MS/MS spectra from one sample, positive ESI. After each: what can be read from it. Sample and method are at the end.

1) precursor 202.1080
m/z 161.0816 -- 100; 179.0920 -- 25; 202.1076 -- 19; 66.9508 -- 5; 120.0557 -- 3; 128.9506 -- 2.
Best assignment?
The ion is C10H12N5+. RT 1193 s.
Peak formulas, by exact mass: 202.1076 C10H12N5+ (precursor) | 161.0816 C8H9N4+ (C2H3N lost)

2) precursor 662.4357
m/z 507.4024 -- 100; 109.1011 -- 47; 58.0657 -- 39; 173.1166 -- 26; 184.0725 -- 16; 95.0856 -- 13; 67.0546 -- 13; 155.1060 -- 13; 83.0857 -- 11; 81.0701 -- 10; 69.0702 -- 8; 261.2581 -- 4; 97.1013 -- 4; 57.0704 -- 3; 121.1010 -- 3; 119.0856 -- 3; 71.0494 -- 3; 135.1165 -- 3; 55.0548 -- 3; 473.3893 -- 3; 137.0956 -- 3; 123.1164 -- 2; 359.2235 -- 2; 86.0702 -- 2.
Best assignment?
Likely formula C34H64NO9P ([M+H]+, ion C34H65NO9P+). Likely class: Glycerophospholipids. RT 1190 s.
Peak formulas, by exact mass: 507.4024 C31H55O5+ | 184.0725 C5H15NO4P+ | 173.1166 C9H17O3+ | 155.1060 C9H15O2+ | 109.1011 C8H13+ | 95.0856 C7H11+ | 83.0857 C6H11+ | 81.0701 C6H9+ | 69.0702 C5H9+ | 67.0546 C5H7+ | 58.0657 C3H8N+

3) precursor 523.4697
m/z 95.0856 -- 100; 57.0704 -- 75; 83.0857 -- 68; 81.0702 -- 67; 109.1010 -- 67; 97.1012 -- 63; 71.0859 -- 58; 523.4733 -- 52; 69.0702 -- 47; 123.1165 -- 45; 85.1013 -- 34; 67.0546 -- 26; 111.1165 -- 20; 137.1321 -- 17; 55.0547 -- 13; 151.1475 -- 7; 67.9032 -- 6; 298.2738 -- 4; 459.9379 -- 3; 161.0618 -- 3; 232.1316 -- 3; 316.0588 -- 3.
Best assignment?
The ion is C33H63O4+. RT 1195 s.
Peak formulas, by exact mass: 523.4733 C33H63O4+ (precursor) | 151.1475 C11H19+ | 137.1321 C10H17+ | 111.1165 C8H15+ | 109.1010 C8H13+ | 97.1012 C7H13+ | 95.0856 C7H11+ | 85.1013 C6H13+ | 83.0857 C6H11+ | 81.0702 C6H9+ | 71.0859 C5H11+ | 69.0702 C5H9+ | 67.0546 C5H7+ | 57.0704 C4H9+ | 55.0547 C4H7+

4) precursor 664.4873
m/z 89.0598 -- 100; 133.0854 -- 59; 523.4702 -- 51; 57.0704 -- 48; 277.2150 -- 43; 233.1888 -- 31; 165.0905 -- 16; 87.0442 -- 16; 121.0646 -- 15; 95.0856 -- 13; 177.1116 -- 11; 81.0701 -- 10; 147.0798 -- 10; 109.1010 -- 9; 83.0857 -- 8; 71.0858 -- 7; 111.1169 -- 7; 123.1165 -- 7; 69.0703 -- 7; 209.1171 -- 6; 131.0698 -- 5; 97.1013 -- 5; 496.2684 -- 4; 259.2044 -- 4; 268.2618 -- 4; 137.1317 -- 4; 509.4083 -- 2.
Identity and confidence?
phosphatidylethanolamine; PE 30:0; C35H70NO8P; [M+H]+. RT 1198 s.
Peak formulas, by exact mass: 523.4702 C33H63O4+ | 277.2150 C18H29O2+ | 233.1888 C16H25O+ | 209.1171 C12H17O3+ | 165.0905 C10H13O2+ | 147.0798 C10H11O+ | 131.0698 C6H11O3+ | 121.0646 C8H9O+ | 111.1169 C8H15+ | 109.1010 C8H13+ | 97.1013 C7H13+ | 95.0856 C7H11+ | 87.0442 C4H7O2+ | 83.0857 C6H11+ | 81.0701 C6H9+ | 71.0858 C5H11+ | 69.0703 C5H9+ | 57.0704 C4H9+

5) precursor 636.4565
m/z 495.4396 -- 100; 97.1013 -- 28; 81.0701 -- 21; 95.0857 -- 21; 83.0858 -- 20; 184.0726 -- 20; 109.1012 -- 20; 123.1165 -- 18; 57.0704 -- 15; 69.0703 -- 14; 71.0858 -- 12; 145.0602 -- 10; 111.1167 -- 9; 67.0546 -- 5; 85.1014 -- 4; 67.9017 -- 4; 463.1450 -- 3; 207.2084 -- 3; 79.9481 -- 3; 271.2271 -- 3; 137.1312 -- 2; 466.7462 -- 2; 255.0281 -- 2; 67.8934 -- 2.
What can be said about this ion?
The ion is C33H67NO8P+. Likely class: Glycerophospholipids. RT 1189 s.
Peak formulas, by exact mass: 495.4396 C31H59O4+ | 184.0726 C5H15NO4P+ | 111.1167 C8H15+ | 109.1012 C8H13+ | 97.1013 C7H13+ | 95.0857 C7H11+ | 85.1014 C6H13+ | 83.0858 C6H11+ | 81.0701 C6H9+ | 71.0858 C5H11+ | 69.0703 C5H9+ | 67.0546 C5H7+ | 57.0704 C4H9+

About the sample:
Sample origin: Maribacter aestuarii
Instrument: Q Exactive Plus
Preparation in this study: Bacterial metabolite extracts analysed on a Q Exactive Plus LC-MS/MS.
Setting: Wadden Sea isolate
Material: bacterial metabolite extract
Dataset: microbeMASST submission MPI Bremen
Keywords: Bacteria, Metabolite extract
MassIVE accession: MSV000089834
